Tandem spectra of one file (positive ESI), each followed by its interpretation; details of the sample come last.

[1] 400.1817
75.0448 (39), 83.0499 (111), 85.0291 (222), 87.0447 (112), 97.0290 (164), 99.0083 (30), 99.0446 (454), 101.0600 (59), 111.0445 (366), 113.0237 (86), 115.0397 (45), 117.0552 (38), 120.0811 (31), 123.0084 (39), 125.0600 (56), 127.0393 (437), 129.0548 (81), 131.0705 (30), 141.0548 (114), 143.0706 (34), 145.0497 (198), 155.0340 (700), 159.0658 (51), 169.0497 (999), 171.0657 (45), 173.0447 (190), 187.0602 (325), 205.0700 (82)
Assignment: C15H30NO11+; most likely C15H26O11 as [M+NH4]+. No structure assigned. Class: Organooxygen compounds. Estimated probability 0.96. tR 2.6 min.
Peak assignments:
- m/z 83.0499 C5H7O+
- m/z 85.0291 C4H5O2+
- m/z 87.0447 C4H7O2+
- m/z 97.0290 C5H5O2+
- m/z 99.0446 C5H7O2+
- m/z 101.0600 C5H9O2+
- m/z 111.0445 C6H7O2+
- m/z 113.0237 C5H5O3+
- m/z 115.0397 C5H7O3+
- m/z 125.0600 C7H9O2+
- m/z 127.0393 C6H7O3+
- m/z 129.0548 C6H9O3+
- m/z 141.0548 C7H9O3+
- m/z 145.0497 C6H9O4+
- m/z 155.0340 C7H7O4+
- m/z 159.0658 C7H11O4+
- m/z 169.0497 C8H9O4+
- m/z 171.0657 C8H11O4+
- m/z 173.0447 C7H9O5+
- m/z 187.0602 C8H11O5+

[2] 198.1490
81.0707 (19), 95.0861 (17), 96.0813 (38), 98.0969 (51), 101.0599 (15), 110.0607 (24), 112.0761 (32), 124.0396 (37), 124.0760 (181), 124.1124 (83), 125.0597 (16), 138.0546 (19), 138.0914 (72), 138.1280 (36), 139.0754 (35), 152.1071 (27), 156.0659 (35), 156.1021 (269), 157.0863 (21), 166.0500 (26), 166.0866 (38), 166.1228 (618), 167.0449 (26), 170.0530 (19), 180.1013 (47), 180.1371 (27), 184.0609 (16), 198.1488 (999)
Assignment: Composition C11H20NO2+; not identified further. Estimated probability 1.00. tR 2.7 min.
Peak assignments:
- m/z 96.0813 C6H10N+ (C5H10O2 lost)
- m/z 98.0969 C6H12N+ (C5H8O2 lost)
- m/z 112.0761 C6H10NO+ (C5H10O lost)
- m/z 124.0760 C7H10NO+ (C4H10O lost)
- m/z 124.1124 C8H14N+ (C3H6O2 lost)
- m/z 138.0914 C8H12NO+ (C3H8O lost)
- m/z 138.1280 C9H16N+ (C2H4O2 lost)
- m/z 139.0754 C8H11O2+ (C3H9N lost)
- m/z 152.1071 C9H14NO+ (C2H6O lost)
- m/z 156.1021 C8H14NO2+ (C3H6 lost)
- m/z 166.1228 C10H16NO+ (CH4O lost)
- m/z 198.1488 C11H20NO2+ (precursor)

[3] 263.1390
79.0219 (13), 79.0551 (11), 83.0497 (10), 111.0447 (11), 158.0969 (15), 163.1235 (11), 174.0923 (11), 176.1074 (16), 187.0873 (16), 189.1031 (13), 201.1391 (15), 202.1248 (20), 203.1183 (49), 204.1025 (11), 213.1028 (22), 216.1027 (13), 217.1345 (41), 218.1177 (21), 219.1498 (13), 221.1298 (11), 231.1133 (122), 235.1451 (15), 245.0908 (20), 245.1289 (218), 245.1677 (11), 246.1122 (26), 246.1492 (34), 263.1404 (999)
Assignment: Composition C14H19N2O3+; not identified further. Estimated probability 0.98. tR 2.7 min.
Peak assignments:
- m/z 79.0551 C6H7+ (C8H12N2O3 lost)
- m/z 83.0497 C5H7O+ (C9H12N2O2 lost)
- m/z 111.0447 C6H7O2+ (C8H12N2O lost)
- m/z 158.0969 C11H12N+ (C3H7NO3 lost)
- m/z 163.1235 C10H15N2+ (C4H4O3 lost)
- m/z 174.0923 C11H12NO+ (C3H7NO2 lost)
- m/z 176.1074 C11H14NO+ (C3H5NO2 lost)
- m/z 187.0873 C11H11N2O+ (C3H8O2 lost)
- m/z 189.1031 C11H13N2O+ (C3H6O2 lost)
- m/z 201.1391 C13H17N2+ (CH2O3 lost)
- m/z 203.1183 C12H15N2O+ (C2H4O2 lost)
- m/z 204.1025 C12H14NO2+ (C2H5NO lost)
- m/z 213.1028 C13H13N2O+ (CH6O2 lost)
- m/z 216.1027 C13H14NO2+ (CH5NO lost)
- m/z 217.1345 C13H17N2O+ (CH2O2 lost)
- m/z 218.1177 C13H16NO2+ (CH3NO lost)
- m/z 219.1498 C13H19N2O+ (CO2 lost)
- m/z 221.1298 C12H17N2O2+ (C2H2O lost)
- m/z 231.1133 C13H15N2O2+ (CH4O lost)
- m/z 235.1451 C13H19N2O2+ (CO lost)
- m/z 245.1289 C14H17N2O2+ (H2O lost)
- m/z 263.1404 C14H19N2O3+ (precursor)

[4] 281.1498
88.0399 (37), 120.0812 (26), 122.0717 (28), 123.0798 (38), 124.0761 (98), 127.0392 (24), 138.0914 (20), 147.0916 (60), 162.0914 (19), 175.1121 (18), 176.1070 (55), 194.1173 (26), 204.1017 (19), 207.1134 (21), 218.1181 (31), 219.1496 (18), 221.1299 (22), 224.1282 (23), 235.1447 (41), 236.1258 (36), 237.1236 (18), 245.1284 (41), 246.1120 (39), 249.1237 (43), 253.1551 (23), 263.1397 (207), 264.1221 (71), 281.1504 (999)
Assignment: Composition C14H21N2O4+; not identified further. Estimated probability 0.96. tR 2.7 min.
Peak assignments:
- m/z 88.0399 C3H6NO2+ (C11H15NO2 lost)
- m/z 120.0812 C8H10N+ (C6H11NO4 lost)
- m/z 124.0761 C7H10NO+ (C7H11NO3 lost)
- m/z 127.0392 C6H7O3+ (C8H14N2O lost)
- m/z 138.0914 C8H12NO+ (C6H9NO3 lost)
- m/z 147.0916 C9H11N2+ (C5H10O4 lost)
- m/z 162.0914 C10H12NO+ (C4H9NO3 lost)
- m/z 175.1121 C12H15O+ (C2H6N2O3 lost)
- m/z 176.1070 C11H14NO+ (C3H7NO3 lost)
- m/z 194.1173 C11H16NO2+ (C3H5NO2 lost)
- m/z 207.1134 C11H15N2O2+ (C3H6O2 lost)
- m/z 218.1181 C13H16NO2+ (CH5NO2 lost)
- m/z 219.1496 C13H19N2O+ (CH2O3 lost)
- m/z 221.1299 C12H17N2O2+ (C2H4O2 lost)
- m/z 224.1282 C12H18NO3+ (C2H3NO lost)
- m/z 235.1447 C13H19N2O2+ (CH2O2 lost)
- m/z 237.1236 C12H17N2O3+ (C2H4O lost)
- m/z 245.1284 C14H17N2O2+ (2 H2O lost)
- m/z 249.1237 C13H17N2O3+ (CH4O lost)
- m/z 253.1551 C13H21N2O3+ (CO lost)
- m/z 263.1397 C14H19N2O3+ (H2O lost)
- m/z 281.1504 C14H21N2O4+ (precursor)

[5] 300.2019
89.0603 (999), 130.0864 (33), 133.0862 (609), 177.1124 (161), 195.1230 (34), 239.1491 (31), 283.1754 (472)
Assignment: Best structure, with high confidence: Hexaethylene glycol, OCCOCCOCCOCCOCCOCCO (C12H26O7, [M+NH4]+). Class: Organooxygen compounds. Estimated probability 0.95. tR 2.7 min.
Peak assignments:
- m/z 89.0603 C4H9O2+ (*CCOCCO)
- m/z 283.1754 C12H27O7+ (NH3 lost)
Ranked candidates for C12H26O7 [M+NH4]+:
- Hexaethylene glycol, OCCOCCOCCOCCOCCOCCO (0.95)
- not listed (0.05)

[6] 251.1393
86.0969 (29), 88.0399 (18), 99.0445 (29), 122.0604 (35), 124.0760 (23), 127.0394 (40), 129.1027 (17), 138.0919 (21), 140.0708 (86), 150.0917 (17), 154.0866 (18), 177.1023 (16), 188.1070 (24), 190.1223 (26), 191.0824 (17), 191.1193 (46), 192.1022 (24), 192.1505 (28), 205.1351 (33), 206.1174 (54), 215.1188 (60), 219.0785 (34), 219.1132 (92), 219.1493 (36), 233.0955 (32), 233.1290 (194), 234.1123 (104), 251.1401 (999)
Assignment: Composition C13H19N2O3+; not identified further. Estimated probability 1.00. tR 2.7 min.
Peak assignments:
- m/z 86.0969 C5H12N+ (C8H7NO3 lost)
- m/z 88.0399 C3H6NO2+ (C10H13NO lost)
- m/z 99.0445 C5H7O2+ (C8H12N2O lost)
- m/z 122.0604 C7H8NO+ (C6H11NO2 lost)
- m/z 124.0760 C7H10NO+ (C6H9NO2 lost)
- m/z 127.0394 C6H7O3+ (C7H12N2 lost)
- m/z 129.1027 C6H13N2O+ (C7H6O2 lost)
- m/z 138.0919 C8H12NO+ (C5H7NO2 lost)
- m/z 140.0708 C7H10NO2+ (C6H9NO lost)
- m/z 150.0917 C9H12NO+ (C4H7NO2 lost)
- m/z 154.0866 C8H12NO2+ (C5H7NO lost)
- m/z 177.1023 C10H13N2O+ (C3H6O2 lost)
- m/z 188.1070 C12H14NO+ (CH5NO2 lost)
- m/z 191.0824 C10H11N2O2+ (C3H8O lost)
- m/z 191.1193 C11H15N2O+ (C2H4O2 lost)
- m/z 192.1022 C11H14NO2+ (C2H5NO lost)
- m/z 205.1351 C12H17N2O+ (CH2O2 lost)
- m/z 206.1174 C12H16NO2+ (CH3NO lost)
- m/z 215.1188 C13H15N2O+ (2 H2O lost)
- m/z 219.1132 C12H15N2O2+ (CH4O lost)
- m/z 233.1290 C13H17N2O2+ (H2O lost)
- m/z 251.1401 C13H19N2O3+ (precursor)

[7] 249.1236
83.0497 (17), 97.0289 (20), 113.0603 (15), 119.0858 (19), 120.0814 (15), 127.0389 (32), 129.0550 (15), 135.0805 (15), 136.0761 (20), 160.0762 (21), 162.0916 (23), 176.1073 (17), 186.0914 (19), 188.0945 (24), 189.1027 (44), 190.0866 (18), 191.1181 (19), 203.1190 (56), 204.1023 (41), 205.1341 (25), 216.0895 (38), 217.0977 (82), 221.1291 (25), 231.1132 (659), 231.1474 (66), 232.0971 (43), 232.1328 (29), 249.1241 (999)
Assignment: Composition C13H17N2O3+; not identified further. Estimated probability 1.00. tR 2.7 min.
Peak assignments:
- m/z 127.0389 C6H7O3+ (C7H10N2 lost)
- m/z 189.1027 C11H13N2O+ (C2H4O2 lost)
- m/z 203.1190 C12H15N2O+ (CH2O2 lost)
- m/z 204.1023 C12H14NO2+ (CH3NO lost)
- m/z 217.0977 C12H13N2O2+ (CH4O lost)
- m/z 231.1132 C13H15N2O2+ (H2O lost)
- m/z 232.0971 C13H14NO3+ (NH3 lost)
- m/z 249.1241 C13H17N2O3+ (precursor)

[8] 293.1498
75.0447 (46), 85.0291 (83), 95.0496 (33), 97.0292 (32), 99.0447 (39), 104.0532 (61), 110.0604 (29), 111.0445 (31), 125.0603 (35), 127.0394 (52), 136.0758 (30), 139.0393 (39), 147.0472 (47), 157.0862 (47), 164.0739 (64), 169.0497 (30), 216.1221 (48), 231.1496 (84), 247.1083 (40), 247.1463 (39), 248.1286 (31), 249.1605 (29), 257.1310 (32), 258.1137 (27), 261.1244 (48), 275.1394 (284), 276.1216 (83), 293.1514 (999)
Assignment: Ion formula probably C15H21N2O4+. Estimated probability 0.72. tR 2.8 min.
Peak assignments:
- m/z 75.0447 C3H7O2+
- m/z 85.0291 C4H5O2+
- m/z 95.0496 C6H7O+ (C9H14N2O3 lost)
- m/z 97.0292 C5H5O2+ (C10H16N2O2 lost)
- m/z 99.0447 C5H7O2+ (C10H14N2O2 lost)
- m/z 110.0604 C6H8NO+ (C9H13NO3 lost)
- m/z 111.0445 C6H7O2+ (C9H14N2O2 lost)
- m/z 125.0603 C7H9O2+ (C8H12N2O2 lost)
- m/z 127.0394 C6H7O3+ (C9H14N2O lost)
- m/z 136.0758 C8H10NO+ (C7H11NO3 lost)
- m/z 139.0393 C7H7O3+ (C8H14N2O lost)
- m/z 157.0862 C8H13O3+ (C7H8N2O lost)
- m/z 169.0497 C8H9O4+ (C7H12N2 lost)
- m/z 231.1496 C14H19N2O+ (CH2O3 lost)
- m/z 247.1083 C13H15N2O3+ (C2H6O lost)
- m/z 248.1286 C14H18NO3+ (CH3NO lost)
- m/z 249.1605 C14H21N2O2+ (CO2 lost)
- m/z 258.1137 C15H16NO3+ (H2O + NH3 lost)
- m/z 261.1244 C14H17N2O3+ (CH4O lost)
- m/z 275.1394 C15H19N2O3+ (H2O lost)
- m/z 293.1514 C15H21N2O4+ (precursor)

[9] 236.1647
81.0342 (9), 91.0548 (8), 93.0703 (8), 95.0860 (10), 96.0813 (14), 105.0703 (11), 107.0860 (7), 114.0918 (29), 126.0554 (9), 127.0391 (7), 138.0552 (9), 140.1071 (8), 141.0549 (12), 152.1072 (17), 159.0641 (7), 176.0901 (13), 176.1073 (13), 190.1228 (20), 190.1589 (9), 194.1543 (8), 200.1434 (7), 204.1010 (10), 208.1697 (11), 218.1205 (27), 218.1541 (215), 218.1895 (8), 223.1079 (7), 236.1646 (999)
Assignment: Composition C14H22NO2+; not identified further. Estimated probability 1.00. tR 2.8 min.
Peak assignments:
- m/z 81.0342 C5H5O+ (C9H17NO lost)
- m/z 95.0860 C7H11+ (C7H11NO2 lost)
- m/z 96.0813 C6H10N+ (C8H12O2 lost)
- m/z 105.0703 C8H9+ (C6H13NO2 lost)
- m/z 114.0918 C6H12NO+ (C8H10O lost)
- m/z 126.0554 C6H8NO2+ (C8H14 lost)
- m/z 138.0552 C7H8NO2+ (C7H14 lost)
- m/z 152.1072 C9H14NO+ (C5H8O lost)
- m/z 176.1073 C11H14NO+ (C3H8O lost)
- m/z 190.1228 C12H16NO+ (C2H6O lost)
- m/z 190.1589 C13H20N+ (CH2O2 lost)
- m/z 208.1697 C13H22NO+ (CO lost)
- m/z 218.1541 C14H20NO+ (H2O lost)
- m/z 236.1646 C14H22NO2+ (precursor)

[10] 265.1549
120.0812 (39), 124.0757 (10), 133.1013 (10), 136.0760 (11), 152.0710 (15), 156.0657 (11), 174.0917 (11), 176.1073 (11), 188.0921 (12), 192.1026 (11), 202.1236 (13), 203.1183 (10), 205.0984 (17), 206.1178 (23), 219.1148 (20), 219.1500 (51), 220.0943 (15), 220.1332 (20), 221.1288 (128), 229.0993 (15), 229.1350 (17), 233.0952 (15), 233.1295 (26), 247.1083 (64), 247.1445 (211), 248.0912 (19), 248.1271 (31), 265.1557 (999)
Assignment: Composition C14H21N2O3+; not identified further. Estimated probability 0.99. tR 2.8 min.
Peak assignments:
- m/z 120.0812 C8H10N+ (C6H11NO3 lost)
- m/z 124.0757 C7H10NO+ (C7H11NO2 lost)
- m/z 136.0760 C8H10NO+ (C6H11NO2 lost)
- m/z 152.0710 C8H10NO2+ (C6H11NO lost)
- m/z 156.0657 C7H10NO3+ (C7H11N lost)
- m/z 174.0917 C11H12NO+ (C3H9NO2 lost)
- m/z 176.1073 C11H14NO+ (C3H7NO2 lost)
- m/z 192.1026 C11H14NO2+ (C3H7NO lost)
- m/z 202.1236 C13H16NO+ (CH5NO2 lost)
- m/z 203.1183 C12H15N2O+ (C2H6O2 lost)
- m/z 205.0984 C11H13N2O2+ (C3H8O lost)
- m/z 206.1178 C12H16NO2+ (C2H5NO lost)
- m/z 219.1500 C13H19N2O+ (CH2O2 lost)
- m/z 220.1332 C13H18NO2+ (CH3NO lost)
- m/z 221.1288 C12H17N2O2+ (C2H4O lost)
- m/z 229.1350 C14H17N2O+ (2 H2O lost)
- m/z 233.1295 C13H17N2O2+ (CH4O lost)
- m/z 247.1445 C14H19N2O2+ (H2O lost)
- m/z 265.1557 C14H21N2O3+ (precursor)

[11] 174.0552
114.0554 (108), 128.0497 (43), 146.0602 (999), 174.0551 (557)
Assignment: Composition C10H8NO2+; not identified further. Estimated probability 1.00. tR 2.8 min.
Peak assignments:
- m/z 128.0497 C9H6N+ (CH2O2 lost)
- m/z 146.0602 C9H8NO+ (CO lost)
- m/z 174.0551 C10H8NO2+ (precursor)

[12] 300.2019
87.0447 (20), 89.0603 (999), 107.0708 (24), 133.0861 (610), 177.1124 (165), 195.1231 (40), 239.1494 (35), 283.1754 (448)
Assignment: Best structure, with high confidence: Hexaethylene glycol, OCCOCCOCCOCCOCCOCCO (C12H26O7, [M+NH4]+). Class: Organooxygen compounds. Estimated probability 0.95. tR 2.8 min.
Peak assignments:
- m/z 89.0603 C4H9O2+ (*CCOCCO)
- m/z 283.1754 C12H27O7+ (NH3 lost)
Ranked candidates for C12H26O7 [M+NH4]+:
- Hexaethylene glycol, OCCOCCOCCOCCOCCOCCO (0.95)
- not listed (0.05)

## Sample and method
Source given for the study: environmental samples
Acquired on: Q Exactive
Preparation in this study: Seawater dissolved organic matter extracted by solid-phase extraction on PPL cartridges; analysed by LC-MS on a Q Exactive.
Extract: solid-phase extraction, PPL cartridge
Material: seawater dissolved organic matter
Setting: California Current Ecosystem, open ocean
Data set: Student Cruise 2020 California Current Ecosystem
